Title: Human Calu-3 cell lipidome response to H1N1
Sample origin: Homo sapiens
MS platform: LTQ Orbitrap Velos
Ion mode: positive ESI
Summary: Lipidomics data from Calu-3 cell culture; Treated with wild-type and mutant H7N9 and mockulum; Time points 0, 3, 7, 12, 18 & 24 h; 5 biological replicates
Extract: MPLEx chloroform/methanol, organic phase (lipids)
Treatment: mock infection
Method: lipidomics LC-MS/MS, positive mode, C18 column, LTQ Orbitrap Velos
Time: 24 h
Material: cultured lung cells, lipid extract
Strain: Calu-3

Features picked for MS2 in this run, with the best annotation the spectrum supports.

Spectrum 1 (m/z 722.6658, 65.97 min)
95.0849:4 97.1016:3 109.1016:4 121.1028:2 135.1162:3 184.0731:100 185.0768:25 186.0775:9 259.2631:2 313.2734:3 339.2894:27[C21H39O3+] 341.3080:2 421.3647:3 423.3837:24[C27H51O3+] 449.3986:2 679.3105:2 687.6290:16[C45H83O4+ loss of H2O + NH3]
Which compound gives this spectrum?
diacylglycerol; DG 18:1_24:1; C45H84O5; [M+NH4]+.

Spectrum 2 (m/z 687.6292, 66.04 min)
93.0699:6[C7H9+] 95.0856:46[C7H11+] 97.1013:30[C7H13+] 99.0806:2[C6H11O+] 107.0856:7[C8H11+] 109.1013:35[C8H13+] 111.0805:2[C7H11O+] 111.1169:16[C8H15+] 113.0962:2 121.1012:21[C9H13+] 123.1169:17[C9H15+] 125.1325:4[C9H17+] 127.1117:1 135.1168:22[C10H15+] 137.1325:7[C10H17+] 139.1116:2 141.1272:2 149.1323:11[C11H17+] 151.1481:4[C11H19+] 153.1273:2 163.1482:5[C12H19+] 165.1637:4[C12H21+] 177.1635:2[C13H21+] 191.1789:1 219.2107:2 237.2207:2[C16H29O+] 247.2419:7[C18H31+] 265.2524:16[C18H33O+] 320.3301:2 331.3357:6[C24H43+] 347.3307:2[C24H43O+] 349.3463:17[C24H45O+] 375.3614:2[C26H47O+] 377.3770:1 613.5925:2[C42H77O2+ loss of C3H6O2] 687.6271:100[C45H83O4+ (precursor)]
What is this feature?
Ion formula probably C45H83O4+.

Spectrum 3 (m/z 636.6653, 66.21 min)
97.1013:2 111.1171:2 268.2996:100[C18H38N+] 286.3104:24[C18H40NO+] 368.3885:28[C24H50NO+] 618.6534:79[C42H84NO+ loss of H2O] 636.6619:10[C42H86NO2+ (precursor)]
Annotation?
C42H86NO2+; most likely C42H85NO2 as [M+H]+. No structure assigned.
Chance of each structure for C42H85NO2 [M+H]+: N-[(2S,3R)-3-hydroxyoctadecan-2-yl]tetracosanamide, CCCCCCCCCCCCCCCCCCCCCCCC(=O)NC(C)C(O)CCCCCCCCCCCCCCC: 0.52; N-(1-hydroxyoctadecan-2-yl)tetracosanamide, CCCCCCCCCCCCCCCCCCCCCCCC(=O)NC(CO)CCCCCCCCCCCCCCCC: 0.05; none of these: 0.43

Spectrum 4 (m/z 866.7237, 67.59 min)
91.0544:4[C7H7+] 93.0701:5[C7H9+] 95.0857:14[C7H11+] 97.1014:5[C7H13+] 105.0698:3 107.0856:4[C8H11+] 109.1013:12[C8H13+] 117.0699:4[C9H9+] 119.0856:4[C9H11+] 121.1011:7[C9H13+] 123.1171:4 131.0856:6[C10H11+] 133.1010:3 135.1168:8[C10H15+] 145.1012:4 146.9816:9 149.1325:3 159.1165:3 161.1321:2 171.1167:3 173.1320:3 183.1744:3 184.0731:100 201.1637:4 207.9981:7 237.2208:2 265.2523:3 293.2267:3 521.4557:42[C33H61O4+] 567.4396:5[C37H59O4+] 595.4727:4 621.4867:4 649.5175:4 661.6105:3 683.5748:4 683.6674:4
What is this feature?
triacylglycerol; TG 52:7; C55H92O6; [M+NH4]+.

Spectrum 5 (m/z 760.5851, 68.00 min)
184.0721:100[C9H12O4+•] 257.0280:17 313.2662:5 392.2388:8 419.4647:10 423.3192:15 427.2208:14 429.3078:11 435.2869:11[C22H44O6P+] 444.4639:10 448.5286:14 476.4644:18 496.0044:5 496.9553:7 512.6850:14 517.2999:11 531.6489:12 532.5000:11 559.6116:43 597.3810:9 603.5249:14 630.6520:12 704.0476:8 705.6460:15 741.9530:20
Best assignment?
PC 34:1, C42H82NO8P, [M+H]+; phosphatidylcholine by its class-specific fragments.

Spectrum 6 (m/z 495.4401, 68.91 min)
95.0856:100[C7H11+] 97.1013:24[C7H13+] 109.1013:77[C8H13+] 111.1169:13[C8H15+] 123.1168:33[C9H15+] 125.1326:3 137.1324:13[C10H17+] 151.1481:4 165.1637:6[C12H21+] 183.1741:21[C12H23O+] 193.1946:4 211.2052:20[C14H27O+] 239.2367:10[C16H31O+] 383.1400:4 439.2027:7 495.4402:98[C31H59O4+ (precursor)]
What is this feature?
The ion is C31H59O4+. Likely class: Glycerolipids.

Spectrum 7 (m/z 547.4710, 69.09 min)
93.0700:5[C7H9+] 95.0857:24[C7H11+] 97.1013:11[C7H13+] 99.0806:1[C6H11O+] 107.0857:5[C8H11+] 109.1013:18[C8H13+] 111.0806:2[C7H11O+] 111.1169:6[C8H15+] 113.0962:1[C7H13O+] 121.1013:18[C9H13+] 123.1169:13[C9H15+] 125.0961:2[C8H13O+] 133.1012:2[C10H13+] 135.1168:17[C10H15+] 137.1325:8[C10H17+] 139.1118:3[C9H15O+] 147.1167:1[C11H15+] 149.1325:8[C11H17+] 151.1481:2[C11H19+] 153.1274:2[C10H17O+] 161.1324:1[C12H17+] 163.1480:4[C12H19+] 175.1481:1[C13H19+] 177.1636:2[C13H21+] 191.1792:2[C14H23+] 209.1898:3[C14H25O+] 211.2055:4[C14H27O+] 219.2105:7[C16H27+] 237.2211:13[C16H29O+] 245.2265:2[C18H29+] 247.2417:1[C18H31+] 263.2369:6[C18H31O+] 265.2524:3[C18H33O+] 305.1380:3 311.2578:2[C19H35O3+] 547.4720:100[C35H63O4+ (precursor)]
What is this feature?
C35H63O4+; most likely C35H64O5 as [M+H-H2O]+. No structure assigned. Likely class: Glycerolipids.

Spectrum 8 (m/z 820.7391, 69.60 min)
93.0697:6[C7H9+] 95.0857:43[C7H11+] 97.1011:12[C7H13+] 99.0553:4 107.0851:5[C8H11+] 109.1012:27[C8H13+] 111.1163:5[C8H15+] 119.0863:6[C9H11+] 121.1009:19[C9H13+] 123.1169:22[C9H15+] 135.1169:16[C10H15+] 137.1325:13[C10H17+] 139.0222:4 184.0729:57 211.2053:8[C14H27O+] 237.2211:8[C16H29O+] 239.2363:19[C16H31O+] 263.2369:6[C18H31O+] 265.2534:11[C18H33O+] 313.2750:13[C19H37O3+] 426.9918:4 519.4399:5[C33H59O4+] 521.4551:78[C33H61O4+] 523.4720:25[C33H63O4+] 526.1262:4 533.4515:4 533.4913:4 535.5601:4 547.4711:100[C35H63O4+] 549.4865:72[C35H65O4+] 551.5023:86[C35H67O4+] 575.5035:44[C37H67O4+] 577.5126:9 603.5315:13 732.5136:4 772.5068:4
What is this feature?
Lipid: TG 48:2 (C51H94O6, [M+NH4]+).

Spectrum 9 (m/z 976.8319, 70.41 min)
91.0544:25[C7H7+] 93.0699:24[C7H9+] 95.0856:64[C7H11+] 97.1013:26[C7H13+] 105.0700:20[C8H9+] 107.0855:20[C8H11+] 109.1013:36[C8H13+] 111.1168:12[C8H15+] 117.0699:18[C9H9+] 119.0855:20[C9H11+] 121.1012:38[C9H13+] 123.1169:17[C9H15+] 131.0855:22[C10H11+] 133.1011:20[C10H13+] 135.1168:30[C10H15+] 145.1012:15[C11H13+] 147.1167:12[C11H15+] 149.1324:16[C11H17+] 159.1169:11[C12H15+] 161.1319:11[C12H17+] 163.1474:9[C12H19+] 171.1168:11[C13H15+] 173.1322:10[C13H17+] 185.1321:10[C14H17+] 201.1636:11[C15H21+] 203.1789:9[C15H23+] 247.2420:9[C18H31+] 265.2521:21[C18H33O+] 293.2254:11[C22H29+] 293.2838:19[C20H37O+] 311.2367:12[C22H31O+] 339.2892:11[C21H39O3+] 367.3209:11[C23H43O3+] 631.5652:100[C41H75O4+] 649.5187:30[C43H69O4+] 677.5497:24[C45H73O4+]
What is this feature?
Lipid: TG 60:8 (C63H106O6, [M+NH4]+).

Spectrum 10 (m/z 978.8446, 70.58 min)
91.0543:25[C7H7+] 93.0700:34[C7H9+] 95.0856:100[C7H11+] 97.1013:33[C7H13+] 105.0700:27[C8H9+] 107.0857:31[C8H11+] 109.1012:57[C8H13+] 111.1167:16[C8H15+] 117.0701:18[C9H9+] 119.0856:29[C9H11+] 121.1013:63[C9H13+] 123.1168:28[C9H15+] 131.0855:37[C10H11+] 133.1012:31[C10H13+] 135.1168:51[C10H15+] 145.1015:23[C11H13+] 147.1168:18[C11H15+] 149.1325:32[C11H17+] 159.1167:25[C12H15+] 161.1324:14[C12H17+] 163.1479:13[C12H19+] 173.1323:19[C13H17+] 175.1483:14[C13H19+] 201.1638:14[C15H21+] 203.1792:16[C15H23+] 265.2525:40[C18H33O+] 313.2525:14[C22H33O+] 339.2897:19[C21H39O3+] 601.5229:16[C42H67NO+•] 603.5347:37[C39H71O4+] 629.5487:49[C41H73O4+] 631.5664:38[C41H75O4+] 651.5333:37[C43H71O4+] 653.5504:17[C43H73O4+] 679.5658:97[C45H75O4+] 681.5806:24[C45H77O4+]
Best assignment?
[M+NH4]+ of TG 60:7, C63H108O6 (rule-based lipid annotation).

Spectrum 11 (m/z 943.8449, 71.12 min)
93.0700:9[C7H9+] 95.0857:43[C7H11+] 96.0891:7 97.1013:18[C7H13+] 107.0857:9[C8H11+] 109.1012:45[C8H13+] 111.1167:11[C8H15+] 121.1011:27[C9H13+] 123.1169:22[C9H15+] 135.1168:28[C10H15+] 137.1323:9[C10H17+] 147.1167:6 149.1326:11[C11H17+] 151.1486:7[C11H19+] 163.1475:6[C12H19+] 247.2404:7 265.2527:17[C18H33O+] 266.2565:7 339.2890:5[C21H39O3+] 590.5249:9 601.5170:9 602.5268:9 603.5340:18[C39H71O4+] 604.5372:26 615.5369:13[C40H71O4+] 616.5392:17 617.5537:10 618.5538:27 629.5516:19[C41H73O4+] 630.5528:35 643.5654:43[C42H75O4+] 644.5687:100 645.5840:9[C42H77O4+] 646.5875:21 658.5846:14 672.6070:5
What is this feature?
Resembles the [M+NH4]+ spectrum of TG 57:4 (m/z 942.8484); the precursor differs by +N -CH. Ion C59H111N2O6+, neutral C59H107NO6. Treat the relationship as a lead only.

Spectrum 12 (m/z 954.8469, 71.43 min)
91.0543:21[C7H7+] 93.0699:15[C7H9+] 95.0856:49[C7H11+] 97.1013:21[C7H13+] 105.0699:22[C8H9+] 107.0856:11[C8H11+] 109.1012:31[C8H13+] 117.0699:15[C9H9+] 119.0854:34[C9H11+] 121.1011:24[C9H13+] 123.1168:17[C9H15+] 131.0853:17[C10H11+] 133.1010:29[C10H13+] 135.1167:17[C10H15+] 137.1324:11[C10H17+] 145.1008:13[C11H13+] 147.1168:14[C11H15+] 157.1012:12[C12H13+] 159.1161:11[C12H15+] 161.1325:10[C12H17+] 171.1166:15[C13H15+] 175.1478:11[C13H19+] 185.1324:11[C14H17+] 189.1633:12[C14H21+] 201.1633:11[C15H21+] 203.1790:48[C15H23+] 269.2255:27[C20H29+] 287.2368:12[C20H31O+] 341.3047:29[C21H41O3+] 367.3206:20[C23H43O3+] 605.5499:11[C39H73O4+] 607.5665:13[C39H75O4+] 627.5328:16[C41H71O4+] 633.5808:100[C41H77O4+] 653.5488:38[C43H73O4+] 655.5636:15[C43H75O4+]
Annotation?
[M+NH4]+ of TG 58:5, C61H108O6 (rule-based lipid annotation).

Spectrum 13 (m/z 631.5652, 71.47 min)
91.0543:3 93.0700:20[C7H9+] 95.0857:100[C7H11+] 97.0650:4[C6H9O+] 97.1013:58[C7H13+] 99.0805:5[C6H11O+] 107.0856:21[C8H11+] 109.1013:72[C8H13+] 111.0806:6[C7H11O+] 111.1169:28[C8H15+] 113.0962:4[C7H13O+] 121.1012:60[C9H13+] 123.1169:33[C9H15+] 125.0961:4 125.1324:4[C9H17+] 135.1168:58[C10H15+] 137.1325:13[C10H17+] 139.1117:5[C9H15O+] 141.1274:2 149.1324:28[C11H17+] 151.1480:7[C11H19+] 153.1273:5[C10H17O+] 163.1480:13[C12H19+] 165.1639:7[C12H21+] 167.1432:2 177.1636:5[C13H21+] 179.1794:4 191.1792:3 193.1945:2 205.1948:3 247.2418:12[C18H31+] 265.2523:23[C18H33O+] 275.2730:10[C20H35+] 293.2836:22[C20H37O+] 631.5656:77[C41H75O4+ (precursor)]
Which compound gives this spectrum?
The ion is C41H75O4+.

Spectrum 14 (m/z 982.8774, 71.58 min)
91.0543:7[C7H7+] 93.0699:14[C7H9+] 95.0856:61[C7H11+] 97.1013:21[C7H13+] 105.0699:7[C8H9+] 107.0856:13[C8H11+] 109.1012:36[C8H13+] 111.1168:10[C8H15+] 119.0854:7[C9H11+] 121.1011:36[C9H13+] 123.1168:24[C9H15+] 133.1010:8[C10H13+] 135.1167:28[C10H15+] 137.1325:11[C10H17+] 147.1168:7[C11H15+] 149.1323:19[C11H17+] 151.1481:7[C11H19+] 161.1324:9[C12H17+] 163.1477:10[C12H19+] 175.1478:7[C13H19+] 247.2421:9[C18H31+] 263.2368:17[C18H31O+] 265.2522:26[C18H33O+] 339.2896:10[C21H39O3+] 347.3308:8[C24H43O+] 599.5029:10[C39H67O4+] 601.5184:70[C39H69O4+] 603.5333:19[C39H71O4+] 627.5328:9[C41H71O4+] 629.5488:15[C41H73O4+] 631.5661:9[C41H75O4+] 655.5660:18[C43H75O4+] 657.5799:14[C43H77O4+] 659.5968:8[C43H79O4+] 683.5966:100[C45H79O4+] 685.6118:75[C45H81O4+]
Best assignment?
Lipid: TG 60:5 (C63H112O6, [M+NH4]+).

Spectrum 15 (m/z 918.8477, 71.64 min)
95.0856:45[C7H11+] 97.1013:26[C7H13+] 109.1012:33[C8H13+] 111.1168:15[C8H15+] 121.1012:18[C9H13+] 123.1167:20[C9H15+] 135.1167:16[C10H15+] 137.1323:9[C10H17+] 149.1322:10[C11H17+] 163.1476:5[C12H19+] 213.1632:6[C16H21+] 239.2376:5[C16H31O+] 247.2408:5 265.2520:23[C18H33O+] 266.2561:6 293.2261:12[C22H29+] 293.2837:9[C20H37O+] 311.2363:45[C22H31O+] 339.2878:6[C21H39O3+] 564.5046:8 577.5164:11[C37H69O4+] 578.5216:23 591.5295:29 592.5368:58 603.5354:10[C39H71O4+] 604.5381:18 605.5496:23[C39H73O4+] 606.5533:39 617.5493:8[C40H73O4+] 618.5525:16 619.5634:43[C40H75O4+] 620.5680:100 631.5641:11[C41H75O4+] 632.5700:29 645.5801:14[C42H77O4+] 646.5834:43
Identity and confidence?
[M+NH4]+ of TG 55:2, C58H108O6 (rule-based lipid annotation).

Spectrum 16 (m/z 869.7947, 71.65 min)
95.0856:11[C7H11+] 97.1013:8[C7H13+] 109.1012:9[C8H13+] 119.0854:7[C9H11+] 121.1013:6[C9H13+] 123.1166:5[C9H15+] 131.0854:4[C10H11+] 133.1010:10[C10H13+] 135.1170:5[C10H15+] 145.1012:4 147.1168:6[C11H15+] 161.1324:4 175.1476:4 184.0731:20[C9H12O4+•] 189.1637:6[C14H21+] 201.1641:4 203.1792:33[C15H23+] 213.1649:3 215.1799:4 217.1946:22[C16H25+] 231.2100:6[C17H27+] 239.2370:4 287.2733:8[C21H35+] 289.2525:4 297.2572:22[C22H33+] 313.2734:11[C19H37O3+] 315.2678:100[C22H35O+] 371.2944:11[C25H39O2+] 389.3040:3 537.5234:23[C35H69O3+] 539.5189:3 553.4973:5[C38H65O2+] 613.5556:14[C41H73O3+] 627.5343:11[C41H71O4+] 629.5489:3 869.7889:13[C57H105O5+ (precursor)]
Identity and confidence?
C57H105O5+; most likely C57H104O5 as [M+H]+. No structure assigned.

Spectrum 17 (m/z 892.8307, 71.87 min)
95.0856:37[C7H11+] 97.1011:20[C7H13+] 109.1011:29[C8H13+] 109.8701:3 111.1170:7[C8H15+] 116.9569:4 121.1014:5[C9H13+] 123.1172:20[C9H15+] 124.8708:3 135.1167:9[C10H15+] 137.1326:10[C10H17+] 184.0719:5 187.0706:3 233.2927:4 239.2362:13[C16H31O+] 251.9833:4 265.2516:11[C18H33O+] 267.2663:9 279.2677:5[C19H35O+] 324.6627:4 369.2723:4 397.2225:3 563.5005:18 565.5229:16 577.5195:29[C37H69O4+] 579.5334:46[C37H71O4+] 591.5327:98[C38H71O4+] 593.5497:75[C38H73O4+] 605.5487:45[C39H73O4+] 607.5645:15[C39H75O4+] 619.5638:100[C40H75O4+] 633.5849:6 635.7120:4 731.4048:3 736.6667:5
Annotation?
[M+NH4]+ of TG 53:1, C56H106O6 (rule-based lipid annotation).

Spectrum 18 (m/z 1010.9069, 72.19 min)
91.0542:10[C7H7+] 93.0699:27[C7H9+] 95.0856:100[C7H11+] 97.0646:4[C6H9O+] 97.1012:29[C7H13+] 105.0697:11[C8H9+] 107.0855:25[C8H11+] 109.1012:56[C8H13+] 111.0801:4 111.1168:11[C8H15+] 119.0853:10[C9H11+] 121.1011:45[C9H13+] 123.1167:29[C9H15+] 133.1009:13[C10H13+] 135.1167:38[C10H15+] 137.1322:12[C10H17+] 147.1167:8[C11H15+] 149.1323:24[C11H17+] 151.1478:7[C11H19+] 161.1321:9[C12H17+] 163.1475:11[C12H19+] 165.1633:4[C12H21+] 175.1475:8[C13H19+] 177.1634:6[C13H21+] 189.1636:3 191.1788:3 245.2266:5[C18H29+] 247.2431:5[C18H31+] 263.2358:6[C18H31O+] 265.2518:12[C18H33O+] 339.2880:6[C21H39O3+] 601.5164:11[C39H69O4+] 629.5491:5[C41H73O4+] 683.5941:4 711.6273:11[C47H83O4+] 713.6453:10[C47H85O4+]
What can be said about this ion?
C65H120NO6+; most likely C65H116O6 as [M+NH4]+. No structure assigned.
